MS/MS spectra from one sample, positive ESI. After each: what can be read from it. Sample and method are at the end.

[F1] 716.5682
> 107.0860 1;
> 109.1013 2;
> 121.1013 2;
> 133.0859 3;
> 135.1168 2;
> 177.1119 1;
> 247.2419 2 [C18H31+];
> 262.2528 3;
> 263.2578 2;
> 264.2681 4 [C18H34N+];
> 272.2581 6 [C16H34NO2+];
> 282.2789 8 [C18H36NO+];
> 300.2906 1 [C18H38NO2+];
> 518.4907 7;
> 536.5033 100 [C34H66NO3+];
> 554.5142 29 [C34H68NO4+];
> 575.5030 21;
> 592.9254 7;
> 593.9236 3;
> 606.9407 2;
> 620.9559 3;
> 698.5503 2
Level 3: related to HexCer 34:0;O4, with -H2O (-18.0106 Da). That gives C40H78NO9+. The link is tentative. Eluted at 478 s.

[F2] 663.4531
> 57.0707 3;
> 81.0704 1;
> 95.0859 2;
> 107.0856 1;
> 109.1015 2;
> 119.0856 1;
> 121.1014 1;
> 147.1168 1;
> 383.1406 3 [C22H24O4P+];
> 439.2030 21 [C26H32O4P+];
> 495.2657 100 [C30H40O4P+];
> 551.3282 63 [C34H48O4P+];
> 607.3909 37 [C38H56O4P+ loss of C4H8];
> 663.4514 13 [C42H64O4P+ precursor]
[M+H]+, C42H63O4P, P(=O)(Oc1ccc(C(C)(C)C)cc1C(C)(C)C)(Oc1ccc(C(C)(C)C)cc1C(C)(C)C)Oc1ccc(C(C)(C)C)cc1C(C)(C)C, Tris(2,4-di-tert-butylphenyl)phosphate [level 2]. Class: Organic phosphoric acids and derivatives. Eluted at 478 s.

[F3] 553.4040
> 95.0860 13 [C7H11+];
> 107.0859 10 [C8H11+];
> 109.1014 9 [C8H13+];
> 119.0857 7 [C9H11+];
> 121.1014 11 [C9H13+];
> 123.1169 11 [C9H15+];
> 131.0492 21 [C9H7O+];
> 133.1012 9 [C10H13+];
> 147.1169 10 [C11H15+];
> 149.1324 14 [C11H17+];
> 159.1168 12 [C12H15+];
> 161.1324 10 [C12H17+];
> 173.1324 8 [C13H17+];
> 175.1481 25 [C13H19+];
> 187.1481 8 [C14H19+];
> 189.1637 11 [C14H21+];
> 201.1638 8 [C15H21+];
> 213.1638 10 [C16H21+];
> 267.2111 11 [C20H27+];
> 269.2260 10 [C20H29+];
> 335.2734 7 [C25H35+];
> 405.3513 100 [C30H45+]
The ion is C39H53O2+. Eluted at 479 s.

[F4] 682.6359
> 60.0451 68 [C2H6NO+];
> 81.0704 9 [C6H9+];
> 83.0860 6 [C6H11+];
> 93.0703 5 [C7H9+];
> 95.0859 12 [C7H11+];
> 97.1015 5 [C7H13+];
> 109.1014 9 [C8H13+];
> 119.0858 7 [C9H11+];
> 121.1013 7 [C9H13+];
> 133.1012 7 [C10H13+];
> 245.2262 11 [C18H29+];
> 262.2527 62 [C18H32N+];
> 263.2366 15 [C18H31O+];
> 280.2634 63 [C18H34NO+];
> 298.2740 32 [C18H36NO2+];
> 316.2843 5 [C18H38NO3+];
> 384.3824 12 [C24H50NO2+];
> 493.3873 5;
> 628.5991 5;
> 646.6136 28 [C42H80NO3+ loss of 2 H2O];
> 664.6235 100 [C42H82NO4+ loss of H2O];
> 682.6350 9 [C42H84NO5+ precursor]
Ion C42H84NO5+, likely [M+H]+ of C42H83NO5; structure open. Eluted at 479 s.

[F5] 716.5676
> 107.0857 1;
> 109.1013 2;
> 121.1013 3;
> 123.1170 1;
> 133.0858 2;
> 135.1167 2;
> 149.1322 1;
> 247.2421 2 [C18H31+];
> 262.2527 3;
> 263.2577 3;
> 264.2681 5 [C18H34N+];
> 272.2583 6 [C16H34NO2+];
> 282.2788 8 [C18H36NO+];
> 300.2898 2 [C18H38NO2+];
> 518.4910 7 [C34H64NO2+];
> 536.5031 100 [C34H66NO3+];
> 554.5139 34 [C34H68NO4+];
> 575.5029 20;
> 592.9255 4;
> 593.9247 2;
> 606.9396 1;
> 698.5467 2
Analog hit: HexCer 34:0;O4 | [M+H]+ | delta -18.0106 | -H2O. That gives C40H78NO9+. The link is tentative. Eluted at 479 s.

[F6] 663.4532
> 57.0707 3;
> 81.0701 2;
> 95.0855 2;
> 109.1014 2;
> 119.0852 1;
> 121.1008 1;
> 147.1163 1;
> 161.1324 1;
> 189.1636 1;
> 383.1412 4 [C22H24O4P+];
> 439.2030 23 [C26H32O4P+];
> 495.2655 100 [C30H40O4P+];
> 551.3282 67 [C34H48O4P+];
> 607.3907 36 [C38H56O4P+ loss of C4H8];
> 663.4533 12 [C42H64O4P+ precursor]
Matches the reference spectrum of Tris(2,4-di-tert-butylphenyl)phosphate. Formula C42H63O4P, ion [M+H]+, structure C(C)(C)(C)c1cc(C(C)(C)C)ccc1OP(=O)(Oc1ccc(C(C)(C)C)cc1C(C)(C)C)Oc1ccc(C(C)(C)C)cc1C(C)(C)C. Belongs to Organic acids and derivatives > Organic phosphoric acids and derivatives. Eluted at 480 s.

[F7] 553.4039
> 95.0859 12 [C7H11+];
> 107.0858 9 [C8H11+];
> 109.1014 9 [C8H13+];
> 121.1012 12 [C9H13+];
> 123.1169 12 [C9H15+];
> 131.0492 20 [C9H7O+];
> 133.1011 9 [C10H13+];
> 147.1168 10 [C11H15+];
> 149.1324 16 [C11H17+];
> 159.1168 12 [C12H15+];
> 161.1325 10 [C12H17+];
> 173.1325 9 [C13H17+];
> 175.1480 24 [C13H19+];
> 177.1637 7 [C13H21+];
> 187.1481 8 [C14H19+];
> 189.1637 11 [C14H21+];
> 201.1637 7 [C15H21+];
> 213.1636 9 [C16H21+];
> 267.2105 9 [C20H27+];
> 269.2263 11 [C20H29+];
> 335.2735 7 [C25H35+];
> 405.3513 100 [C30H45+]
The ion is C39H53O2+. Eluted at 480 s.

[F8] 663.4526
> 57.0706 4;
> 81.0703 1;
> 95.0856 2;
> 109.1010 2;
> 119.0853 1;
> 147.1162 1;
> 149.1322 1;
> 189.1634 1;
> 383.1432 3;
> 439.2034 21 [C26H32O4P+];
> 495.2655 100 [C30H40O4P+];
> 551.3283 73 [C34H48O4P+];
> 577.2715 1;
> 607.3907 40 [C38H56O4P+ loss of C4H8];
> 663.4532 14 [C42H64O4P+ precursor]
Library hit: Tris(2,4-di-tert-butylphenyl)phosphate; C42H63O4P; [M+H]+; CC(C)(C)c1ccc(OP(=O)(Oc2ccc(C(C)(C)C)cc2C(C)(C)C)Oc2ccc(C(C)(C)C)cc2C(C)(C)C)c(C(C)(C)C)c1. Class: Organic phosphoric acids and derivatives. Eluted at 481 s.

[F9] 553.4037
> 95.0860 14 [C7H11+];
> 107.0859 12 [C8H11+];
> 109.1014 10 [C8H13+];
> 119.0856 8 [C9H11+];
> 121.1013 13 [C9H13+];
> 123.1170 13 [C9H15+];
> 131.0492 22 [C9H7O+];
> 133.1011 9 [C10H13+];
> 147.1169 10 [C11H15+];
> 149.1326 16 [C11H17+];
> 159.1169 13 [C12H15+];
> 161.1324 10 [C12H17+];
> 173.1326 8 [C13H17+];
> 175.1481 26 [C13H19+];
> 187.1483 10 [C14H19+];
> 189.1636 12 [C14H21+];
> 201.1638 8 [C15H21+];
> 213.1639 11 [C16H21+];
> 267.2108 11 [C20H27+];
> 269.2260 11 [C20H29+];
> 335.2723 8 [C25H35+];
> 405.3515 100 [C30H45+]
The ion is C39H53O2+. Eluted at 482 s.

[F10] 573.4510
> 81.0704 12 [C6H9+];
> 95.0859 24 [C7H11+];
> 109.1014 24 [C8H13+];
> 121.1013 15 [C9H13+];
> 123.1170 11 [C9H15+];
> 133.1012 12 [C10H13+];
> 135.1168 17 [C10H15+];
> 147.1168 21 [C11H15+];
> 161.1323 14 [C12H17+];
> 175.1116 12 [C12H15O+];
> 175.1480 9 [C13H19+];
> 189.1274 10 [C13H17O+];
> 189.1636 18 [C14H21+];
> 191.1793 22 [C14H23+];
> 193.1223 15 [C12H17O2+];
> 207.1379 28 [C13H19O2+];
> 217.1949 9 [C16H25+];
> 219.1377 9 [C14H19O2+];
> 243.2105 18 [C18H27+];
> 253.2161 9 [C16H29O2+];
> 285.2212 19 [C20H29O+];
> 303.2316 100 [C20H31O2+]
The ion is C36H61O5+. Eluted at 482 s.

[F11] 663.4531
> 57.0706 3;
> 81.0703 2;
> 95.0859 2;
> 107.0855 1;
> 109.1014 2;
> 121.1011 1;
> 135.1165 1;
> 147.1167 1;
> 159.1163 1;
> 383.1395 3 [C22H24O4P+];
> 439.2031 22 [C26H32O4P+];
> 495.2656 100 [C30H40O4P+];
> 551.3282 69 [C34H48O4P+];
> 577.2686 1;
> 607.3907 39 [C38H56O4P+ loss of C4H8];
> 663.4527 13 [C42H64O4P+ precursor]
[M+H]+ of Tris(2,4-di-tert-butylphenyl)phosphate (C42H63O4P); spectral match. C(C)(C)(C)c1ccc(OP(=O)(Oc2ccc(C(C)(C)C)cc2C(C)(C)C)Oc2ccc(C(C)(C)C)cc2C(C)(C)C)c(C(C)(C)C)c1. Class: Organic acids and derivatives > Organic phosphoric acids and derivatives. Eluted at 483 s.

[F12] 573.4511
> 81.0704 10 [C6H9+];
> 95.0859 23 [C7H11+];
> 107.0858 9 [C8H11+];
> 109.1014 22 [C8H13+];
> 121.1012 14 [C9H13+];
> 123.1169 10 [C9H15+];
> 133.1013 14 [C10H13+];
> 135.1168 17 [C10H15+];
> 147.1168 22 [C11H15+];
> 161.1323 16 [C12H17+];
> 175.1116 12 [C12H15O+];
> 189.1274 10 [C13H17O+];
> 189.1637 18 [C14H21+];
> 191.1793 23 [C14H23+];
> 193.1224 16 [C12H17O2+];
> 207.1379 30 [C13H19O2+];
> 217.1948 10 [C16H25+];
> 219.1380 10 [C14H19O2+];
> 235.2055 9 [C16H27O+];
> 243.2105 16 [C18H27+];
> 285.2213 19 [C20H29O+];
> 303.2316 100 [C20H31O2+]
The ion is C36H61O5+. Eluted at 483 s.

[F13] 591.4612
> 81.0704 8 [C6H9+];
> 95.0859 19 [C7H11+];
> 109.1014 16 [C8H13+];
> 121.1014 10 [C9H13+];
> 123.1169 8 [C9H15+];
> 133.1011 8 [C10H13+];
> 135.1168 14 [C10H15+];
> 147.1167 11 [C11H15+];
> 161.1326 8 [C12H17+];
> 175.1116 7 [C12H15O+];
> 189.1637 17 [C14H21+];
> 191.1794 22 [C14H23+];
> 193.1223 11 [C12H17O2+];
> 207.1378 18 [C13H19O2+];
> 217.1947 6 [C16H25+];
> 221.1535 8 [C14H21O2+];
> 235.2057 8 [C16H27O+];
> 243.2109 14 [C18H27+];
> 253.2162 9 [C16H29O2+];
> 271.2262 6 [C16H31O3+];
> 285.2209 17 [C20H29O+];
> 303.2316 100 [C20H31O2+]
Ion C36H63O6+, likely [M+H]+ of C36H62O6; structure open. Eluted at 483 s.

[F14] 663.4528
> 57.0714 3;
> 81.0713 1;
> 95.0870 2;
> 109.1024 2;
> 121.1024 1;
> 135.1180 1;
> 383.1408 4 [C22H24O4P+];
> 439.2031 23 [C26H32O4P+];
> 495.2656 100 [C30H40O4P+];
> 551.3281 69 [C34H48O4P+];
> 577.2679 2;
> 607.3911 38 [C38H56O4P+ loss of C4H8];
> 663.4545 15 [C42H64O4P+ precursor]
[M+H]+ of Tris(2,4-di-tert-butylphenyl)phosphate (C42H63O4P); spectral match. CC(C)(C)c1ccc(OP(=O)(Oc2ccc(C(C)(C)C)cc2C(C)(C)C)Oc2ccc(C(C)(C)C)cc2C(C)(C)C)c(C(C)(C)C)c1. Belongs to Organic acids and derivatives > Organic phosphoric acids and derivatives. Eluted at 484 s.

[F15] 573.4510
> 81.0704 12 [C6H9+];
> 95.0860 25 [C7H11+];
> 107.0859 10 [C8H11+];
> 109.1014 25 [C8H13+];
> 121.1013 16 [C9H13+];
> 123.1170 11 [C9H15+];
> 133.1012 12 [C10H13+];
> 135.1169 19 [C10H15+];
> 147.1168 21 [C11H15+];
> 161.1323 16 [C12H17+];
> 175.1118 11 [C12H15O+];
> 175.1481 9 [C13H19+];
> 189.1275 9 [C13H17O+];
> 189.1639 17 [C14H21+];
> 191.1793 20 [C14H23+];
> 193.1222 14 [C12H17O2+];
> 207.1379 28 [C13H19O2+];
> 235.2047 9 [C16H27O+];
> 243.2107 17 [C18H27+];
> 253.2156 9 [C16H29O2+];
> 285.2212 19 [C20H29O+];
> 303.2317 100 [C20H31O2+]
The ion is C36H61O5+. Eluted at 484 s.

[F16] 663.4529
> 57.0707 3;
> 81.0701 2;
> 93.0701 1;
> 95.0856 2;
> 107.0853 1;
> 109.1012 2;
> 119.0857 1;
> 121.1011 1;
> 123.1166 1;
> 147.1166 1;
> 159.1161 1;
> 383.1411 4 [C22H24O4P+];
> 439.2028 25 [C26H32O4P+];
> 495.2656 100 [C30H40O4P+];
> 551.3282 69 [C34H48O4P+];
> 577.2722 1;
> 607.3905 41 [C38H56O4P+ loss of C4H8];
> 663.4540 13 [C42H64O4P+ precursor]
Level 2: Tris(2,4-di-tert-butylphenyl)phosphate | C42H63O4P | [M+H]+ | CC(C)(C)c1ccc(OP(=O)(Oc2ccc(C(C)(C)C)cc2C(C)(C)C)Oc2ccc(C(C)(C)C)cc2C(C)(C)C)c(C(C)(C)C)c1. (Organic acids and derivatives > Organic phosphoric acids and derivatives). Eluted at 485 s.

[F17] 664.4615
> 57.0707 37 [C4H9+];
> 87.0445 23 [C4H7O2+];
> 89.0602 100 [C4H9O2+];
> 121.0649 12 [C8H9O+];
> 131.0704 13 [C6H11O3+];
> 133.0859 93 [C6H13O3+];
> 147.0805 7 [C10H11O+];
> 165.0910 18 [C10H13O2+];
> 177.1122 33 [C8H17O4+];
> 209.1169 7 [C12H17O3+];
> 221.1382 7 [C10H21O5+];
> 233.1900 27 [C16H25O+];
> 277.2159 55 [C18H29O2+];
> 321.2421 11 [C20H33O3+];
> 440.2071 9;
> 495.2661 16;
> 496.2683 41;
> 535.3122 6 [C26H47O11+];
> 552.3314 33;
> 608.3940 22;
> 647.4357 15 [C34H63O11+ loss of NH3];
> 664.4619 21 [C34H66NO11+ precursor]
Ion C34H66NO11+, likely [M+NH4]+ of C34H62O11; structure open. Eluted at 487 s.
Structure candidates for C34H62O11 [M+NH4]+, most likely first: Oxtoxynol-10, CC(C)(C)CC(C)(C)c1ccc(OCCOCCOCCOCCOCCOCCOCCOCCOCCOCCO)cc1 (48%) | CCCCCCCCc1ccc(OCCOCCOCCOCCOCCOCCOCCOCCOCCOCCO)cc1 (10%) | not listed (42%)

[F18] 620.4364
> 57.0707 42 [C4H9+];
> 87.0447 20 [C4H7O2+];
> 89.0602 100 [C4H9O2+];
> 121.0648 15 [C8H9O+];
> 131.0702 10 [C6H11O3+];
> 133.0860 99 [C6H13O3+];
> 147.0802 9 [C10H11O+];
> 149.0958 4 [C10H13O+];
> 165.0910 23 [C10H13O2+];
> 175.0965 5 [C8H15O4+];
> 177.1121 36 [C8H17O4+];
> 209.1172 11 [C12H17O3+];
> 211.1328 5 [C12H19O3+];
> 221.1385 8 [C10H21O5+];
> 233.1899 29 [C16H25O+];
> 235.1322 5;
> 259.2067 5 [C18H27O+];
> 277.2161 61 [C18H29O2+];
> 321.2426 13 [C20H33O3+];
> 491.2859 12 [C24H43O10+];
> 603.4102 25 [C32H59O10+ loss of NH3];
> 620.4308 17 [C32H62NO10+ precursor]
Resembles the [M+NH4]+ spectrum of Nonoxynol-9 (CCCCCCCCCc1ccc(OCCOCCOCCOCCOCCOCCOCCOCCOCCO)cc1, m/z 634.4525); the precursor differs by -CH2. So [M+NH4]+ of C32H58O10. Reads as one CH2 fewer (demethylated form or lower homolog). The scaffold is a hypothesis. Eluted at 489 s.

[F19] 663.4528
> 57.0706 3;
> 81.0702 1;
> 95.0858 2;
> 109.1012 1;
> 133.1013 1;
> 147.1165 1;
> 159.1167 1;
> 383.1402 4 [C22H24O4P+];
> 439.2028 24 [C26H32O4P+];
> 495.2655 100 [C30H40O4P+];
> 551.3281 66 [C34H48O4P+];
> 577.2697 2;
> 607.3910 34 [C38H56O4P+ loss of C4H8];
> 622.4869 1;
> 663.4555 12 [C42H64O4P+ precursor]
[M+H]+ of Tris(2,4-di-tert-butylphenyl)phosphate (C42H63O4P); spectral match. CC(C)(C)c1ccc(OP(=O)(Oc2ccc(C(C)(C)C)cc2C(C)(C)C)Oc2ccc(C(C)(C)C)cc2C(C)(C)C)c(C(C)(C)C)c1. Belongs to Organic phosphoric acids and derivatives. Eluted at 489 s.

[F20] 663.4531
> 57.0707 3;
> 81.0703 1;
> 95.0858 2;
> 107.0858 1;
> 109.1013 2;
> 121.1014 1;
> 123.1170 1;
> 135.1167 1;
> 191.1799 1;
> 383.1399 3 [C22H24O4P+];
> 439.2029 22 [C26H32O4P+];
> 495.2655 100 [C30H40O4P+];
> 551.3282 67 [C34H48O4P+];
> 577.2694 1;
> 607.3907 40 [C38H56O4P+ loss of C4H8];
> 663.4579 14 [C42H64O4P+ precursor]
Tris(2,4-di-tert-butylphenyl)phosphate, C42H63O4P, [M+H]+, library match (level 2). SMILES CC(C)(C)c1ccc(OP(=O)(Oc2ccc(C(C)(C)C)cc2C(C)(C)C)Oc2ccc(C(C)(C)C)cc2C(C)(C)C)c(C(C)(C)C)c1. (Organic phosphoric acids and derivatives). Eluted at 490 s.

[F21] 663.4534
> 57.0706 3;
> 81.0700 1;
> 93.0699 1;
> 95.0854 2;
> 109.1008 2;
> 121.1006 2;
> 133.1006 1;
> 135.1164 1;
> 147.1165 1;
> 383.1406 4 [C22H24O4P+];
> 439.2030 22 [C26H32O4P+];
> 495.2656 100 [C30H40O4P+];
> 551.3282 72 [C34H48O4P+];
> 607.3909 41 [C38H56O4P+ loss of C4H8];
> 663.4527 14 [C42H64O4P+ precursor]
Level 2: Tris(2,4-di-tert-butylphenyl)phosphate | C42H63O4P | [M+H]+ | CC(C)(C)c1cc(C(C)(C)C)ccc1OP(=O)(Oc1ccc(C(C)(C)C)cc1C(C)(C)C)Oc1ccc(C(C)(C)C)cc1C(C)(C)C Isomers are not excluded. Class: Organic acids and derivatives > Organic phosphoric acids and derivatives. Eluted at 492 s.

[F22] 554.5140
> 60.0451 14 [C2H6NO+];
> 67.0550 2;
> 69.0706 2;
> 81.0704 5 [C6H9+];
> 83.0861 3;
> 93.0703 4;
> 95.0859 6 [C7H11+];
> 97.1017 3;
> 107.0857 4;
> 109.1015 4;
> 121.1013 10 [C9H13+];
> 135.1168 7 [C10H15+];
> 149.1325 3;
> 247.2420 5 [C18H31+];
> 264.2684 15 [C18H34N+];
> 272.2581 11 [C16H34NO2+];
> 282.2789 25 [C18H36NO+];
> 300.2897 2;
> 406.3555 3;
> 518.4921 7 [C34H64NO2+ loss of 2 H2O];
> 536.5034 100 [C34H66NO3+ loss of H2O];
> 554.5149 5 [C34H68NO4+ precursor]
The ion is C34H68NO4+. Class: Sphingolipids. Eluted at 492 s.

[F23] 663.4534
> 57.0707 4;
> 81.0706 2;
> 95.0860 2;
> 109.1017 2;
> 133.1015 1;
> 147.1171 1;
> 383.1398 3 [C22H24O4P+];
> 439.2030 23 [C26H32O4P+];
> 495.2657 100 [C30H40O4P+];
> 551.3282 69 [C34H48O4P+];
> 607.3909 40 [C38H56O4P+ loss of C4H8];
> 663.4514 11 [C42H64O4P+ precursor]
Level 2: Tris(2,4-di-tert-butylphenyl)phosphate | C42H63O4P | [M+H]+ | CC(C)(C)c1ccc(OP(=O)(Oc2ccc(C(C)(C)C)cc2C(C)(C)C)Oc2ccc(C(C)(C)C)cc2C(C)(C)C)c(C(C)(C)C)c1. (Organic acids and derivatives / Organic phosphoric acids and derivatives). Eluted at 493 s.

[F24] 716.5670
> 60.0451 6 [C2H6NO+];
> 67.0549 2;
> 81.0705 3;
> 83.0860 1;
> 93.0703 1;
> 95.0859 4;
> 107.0859 2;
> 109.1014 2;
> 121.1013 5 [C9H13+];
> 135.1168 3;
> 149.1323 1;
> 247.2417 4;
> 262.2526 4 [C18H32N+];
> 263.2566 4;
> 264.2682 8 [C18H34N+];
> 272.2582 10 [C16H34NO2+];
> 282.2790 16 [C18H36NO+];
> 300.2894 2;
> 518.4910 7 [C34H64NO2+];
> 536.5034 100 [C34H66NO3+];
> 554.5145 18 [C34H68NO4+];
> 575.5023 6 [C37H67O4+]
The ion is C40H78NO9+. Class: Sphingolipids. Eluted at 493 s.

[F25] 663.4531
> 57.0707 3;
> 81.0701 1;
> 95.0857 2;
> 107.0859 1;
> 109.1008 2;
> 121.1011 1;
> 147.1164 1;
> 383.1404 3 [C22H24O4P+];
> 439.2029 23 [C26H32O4P+];
> 495.2656 100 [C30H40O4P+];
> 551.3283 64 [C34H48O4P+];
> 607.3913 38 [C38H56O4P+ loss of C4H8];
> 622.4904 1;
> 663.4446 9
[M+H]+ of Tris(2,4-di-tert-butylphenyl)phosphate (C42H63O4P); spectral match. CC(C)(C)c1ccc(OP(=O)(Oc2ccc(C(C)(C)C)cc2C(C)(C)C)Oc2ccc(C(C)(C)C)cc2C(C)(C)C)c(C(C)(C)C)c1. Belongs to Organic acids and derivatives > Organic phosphoric acids and derivatives. Eluted at 494 s.

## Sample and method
Species: Ctenodon viscidulus
Mass spectrometer: Orbitrap Fusion
Setting: botanical garden, adult live plants
Dataset: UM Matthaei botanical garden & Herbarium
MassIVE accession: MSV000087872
